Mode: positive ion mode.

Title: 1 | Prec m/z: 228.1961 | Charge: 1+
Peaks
m/z = 81.070, y = 38, ion = C6H9+ (C7H17NO2 lost)
m/z = 83.086, y = 37, ion = C6H11+ (C7H15NO2 lost)
m/z = 95.086, y = 100, ion = C7H11+ (C6H15NO2 lost)
m/z = 97.101, y = 30, ion = C7H13+ (C6H13NO2 lost)
m/z = 109.101, y = 66, ion = C8H13+ (C5H13NO2 lost)
m/z = 133.101, y = 25, ion = C10H13+ (C3H13NO2 lost)
m/z = 163.940, y = 40
m/z = 175.148, y = 96, ion = C13H19+ (2 H2O + NH3 lost)
m/z = 193.159, y = 42, ion = C13H21O+ (H2O + NH3 lost)
m/z = 228.196, y = 22, ion = C13H26NO2+ precursor
Interpretation: The ion is C13H26NO2+. Confidence 1.00. Retention 7.1 min.

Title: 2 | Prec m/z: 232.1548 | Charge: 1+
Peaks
m/z = 83.049, y = 5, ion = C5H7O+ (C6H15NO3 lost)
m/z = 101.060, y = 23, ion = C5H9O2+ (C6H13NO2 lost)
m/z = 111.044, y = 45, ion = C6H7O2+ (C5H15NO2 lost)
m/z = 129.055, y = 36, ion = C6H9O3+ (C5H13NO lost)
m/z = 147.065, y = 18, ion = C6H11O4+ (C5H11N lost)
m/z = 197.117, y = 6, ion = C11H17O3+ (H2O + NH3 lost)
m/z = 215.128, y = 100, ion = C11H19O4+ (NH3 lost)
Interpretation: The ion is C11H22NO4+. Confidence 1.00. Retention 6.9 min.

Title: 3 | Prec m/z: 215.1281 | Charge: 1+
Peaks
m/z = 83.049, y = 19, ion = C5H7O+ (C6H12O3 lost)
m/z = 101.060, y = 72, ion = C5H9O2+ (C6H10O2 lost)
m/z = 111.044, y = 100, ion = C6H7O2+ (C5H12O2 lost)
m/z = 129.055, y = 63, ion = C6H9O3+ (C5H10O lost)
m/z = 147.065, y = 25, ion = C6H11O4+ (C5H8 lost)
m/z = 179.107, y = 5, ion = C11H15O2+ (2 H2O lost)
m/z = 197.117, y = 5, ion = C11H17O3+ (H2O lost)
m/z = 215.128, y = 46, ion = C11H19O4+ precursor
Interpretation: The ion is C11H19O4+. Confidence 1.00. Retention 6.9 min.

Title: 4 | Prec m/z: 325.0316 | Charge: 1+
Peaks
m/z = 176.017, y = 6, ion = C9H6NOS+ (C4H7NO3S lost)
m/z = 219.989, y = 7, ion = C10H6NOS2+ (C3H7NO3 lost)
m/z = 222.022, y = 100, ion = C10H8NO3S+ (C3H5NOS lost)
m/z = 261.015, y = 12, ion = C12H9N2OS2+ (CH2O2 + H2O lost)
m/z = 279.026, y = 13, ion = C12H11N2O2S2+ (CH2O2 lost)
m/z = 307.021, y = 27, ion = C13H11N2O3S2+ (H2O lost)
m/z = 325.031, y = 24, ion = C13H13N2O4S2+ precursor
Interpretation: C13H13N2O4S2+; most likely C13H12N2O4S2 as [M+H]+. No structure assigned. Confidence 1.00. Retention 6.8 min.
Candidates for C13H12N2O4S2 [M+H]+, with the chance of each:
O=C(NC(CS)C(=O)O)c1csc(-c2ccccc2O)n1 (in silico): 0.18
not listed: 0.82

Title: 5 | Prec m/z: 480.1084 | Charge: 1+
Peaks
m/z = 190.032, y = 8, ion = C10H8NOS+
m/z = 205.044, y = 6, ion = C10H9N2OS+
m/z = 222.005, y = 53, ion = C10H8NOS2+
m/z = 275.031, y = 11, ion = C13H11N2OS2+
m/z = 276.015, y = 13
m/z = 293.042, y = 100, ion = C13H13N2O2S2+ (C8H13NO2S lost)
m/z = 480.110, y = 5, ion = C21H26N3O4S3+ precursor
Interpretation: C21H26N3O4S3+; most likely C21H25N3O4S3 as [M+H]+. No structure assigned. Likely class: Carboxylic acids and derivatives. Confidence 0.96. Retention 6.8 min.

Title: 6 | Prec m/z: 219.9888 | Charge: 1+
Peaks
m/z = 100.952, y = 23, ion = C3HS2+ (C7H5NO lost)
m/z = 128.951, y = 7
m/z = 166.973, y = 6
m/z = 171.014, y = 4
m/z = 175.979, y = 4
m/z = 191.994, y = 7, ion = C9H6NS2+ (CO lost)
m/z = 219.989, y = 100, ion = C10H6NOS2+ precursor
Interpretation: The ion is C10H6NOS2+. Possibly formed in the source. Confidence 0.97. Retention 7.1 min.

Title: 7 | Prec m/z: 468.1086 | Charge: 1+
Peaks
m/z = 138.037, y = 15, ion = C7H8NS+
m/z = 166.069, y = 7, ion = C9H12NS+
m/z = 178.032, y = 8, ion = C9H8NOS+
m/z = 190.032, y = 47, ion = C10H8NOS+
m/z = 210.059, y = 8, ion = C10H12NO2S+
m/z = 271.057, y = 16
m/z = 295.057, y = 100, ion = C13H15N2O2S2+ (C7H11NO2S lost)
m/z = 351.084, y = 8, ion = C16H19N2O3S2+ (C4H7NOS lost)
m/z = 450.098, y = 32, ion = C20H24N3O3S3+ (H2O lost)
m/z = 468.109, y = 16, ion = C20H26N3O4S3+ precursor
Interpretation: C20H26N3O4S3+; most likely C20H25N3O4S3 as [M+H]+. No structure assigned. Confidence 0.96. Retention 6.7 min.

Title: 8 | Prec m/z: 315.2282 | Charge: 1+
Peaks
m/z = 85.101, y = 6, ion = C6H13+
m/z = 87.056, y = 47, ion = C3H7N2O+
m/z = 88.039, y = 50, ion = C3H6NO2+
m/z = 95.086, y = 17, ion = C7H11+
m/z = 109.101, y = 15, ion = C8H13+
m/z = 116.034, y = 7, ion = C4H6NO3+ (C12H25NO lost)
m/z = 133.061, y = 100, ion = C4H9N2O3+ (C12H22O lost)
m/z = 183.175, y = 24, ion = C12H23O+ (C4H8N2O3 lost)
m/z = 200.201, y = 10, ion = C12H26NO+ (C4H5NO3 lost)
m/z = 298.202, y = 57, ion = C16H28NO4+ (NH3 lost)
Interpretation: C16H31N2O4+; most likely C16H30N2O4 as [M+H]+. No structure assigned. Confidence 0.99. Retention 7.4 min.

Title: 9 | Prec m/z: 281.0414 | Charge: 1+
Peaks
m/z = 100.022, y = 3, ion = C4H6NS+ (C8H7NO2S lost)
m/z = 116.017, y = 45, ion = C4H6NOS+ (C8H7NOS lost)
m/z = 128.017, y = 8, ion = C5H6NOS+ (C7H7NOS lost)
m/z = 154.032, y = 7, ion = C7H8NOS+ (C5H5NOS lost)
m/z = 162.004, y = 21, ion = C5H8NOS2+ (C7H5NO lost)
m/z = 190.032, y = 54, ion = C10H8NOS+ (C2H5NOS lost)
m/z = 207.060, y = 3, ion = C10H11N2OS+ (C2H2OS lost)
m/z = 281.042, y = 100, ion = C12H13N2O2S2+ precursor
Interpretation: C12H13N2O2S2+; most likely C12H12N2O2S2 as [M+H]+. No structure assigned. Confidence 0.97. Retention 7.0 min.

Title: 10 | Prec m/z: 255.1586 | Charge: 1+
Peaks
m/z = 95.086, y = 6, ion = C7H11+ (C7H12O4 lost)
m/z = 109.101, y = 17, ion = C8H13+ (C6H10O4 lost)
m/z = 135.117, y = 5, ion = C10H15+ (C4H8O4 lost)
m/z = 137.096, y = 5, ion = C9H13O+ (C5H10O3 lost)
m/z = 139.075, y = 10, ion = C8H11O2+ (C6H12O2 lost)
m/z = 149.133, y = 13, ion = C11H17+ (C3H6O4 lost)
m/z = 151.148, y = 10, ion = C11H19+ (C3H4O4 lost)
m/z = 167.143, y = 9, ion = C11H19O+ (C3H4O3 lost)
m/z = 195.138, y = 100, ion = C12H19O2+ (C2H4O2 lost)
m/z = 255.159, y = 16, ion = C14H23O4+ precursor
Interpretation: C14H23O4+; most likely C14H22O4 as [M+H]+. No structure assigned. Confidence 0.91. Retention 7.3 min.

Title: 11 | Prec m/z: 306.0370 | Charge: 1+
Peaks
m/z = 86.990, y = 6, ion = C3H3OS+
m/z = 104.017, y = 10, ion = C3H6NOS+
m/z = 141.978, y = 5, ion = C5H4NS2+ (C8H8N2O2 lost)
m/z = 203.028, y = 16, ion = C10H7N2OS+ (C3H5NOS lost)
m/z = 261.015, y = 100, ion = C12H9N2OS2+ (CH3NO lost)
m/z = 306.037, y = 89, ion = C13H12N3O2S2+ precursor
Interpretation: C13H12N3O2S2+; most likely C13H11N3O2S2 as [M+H]+. No structure assigned. Likely class: Carboxylic acids and derivatives. Confidence 0.94. Retention 6.9 min.

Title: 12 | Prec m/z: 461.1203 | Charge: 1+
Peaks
m/z = 120.066, y = 8, ion = C4H10NO3+
m/z = 137.023, y = 18, ion = C7H5O3+
m/z = 178.050, y = 11, ion = C9H8NO3+
m/z = 206.045, y = 12, ion = C10H8NO4+
m/z = 238.071, y = 100, ion = C11H12NO5+
m/z = 256.082, y = 4, ion = C11H14NO6+
Interpretation: C21H21N2O10+; most likely C21H20N2O10 as [M+H]+. No structure assigned. Likely class: Benzene and substituted derivatives. Confidence 0.98. Retention 6.7 min.
Candidates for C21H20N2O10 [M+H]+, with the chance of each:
C=C(NC(=O)c1cccc(O)c1O)C(=O)OCC(NC(=O)c1cccc(O)c1O)C(=O)OC: 0.46
O=C1CC(NC(=O)c2cccc(O)c2O)COC(=O)C(NC(=O)c2cccc(O)c2O)CO1 (in silico): 0.03
not listed: 0.51

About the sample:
Sample origin: Escherichia coli
Acquired on: Q Exactive
Sample metadata: treatment: domoic acid; method: chelomics; material: culture extract; strain: Nissle
Study: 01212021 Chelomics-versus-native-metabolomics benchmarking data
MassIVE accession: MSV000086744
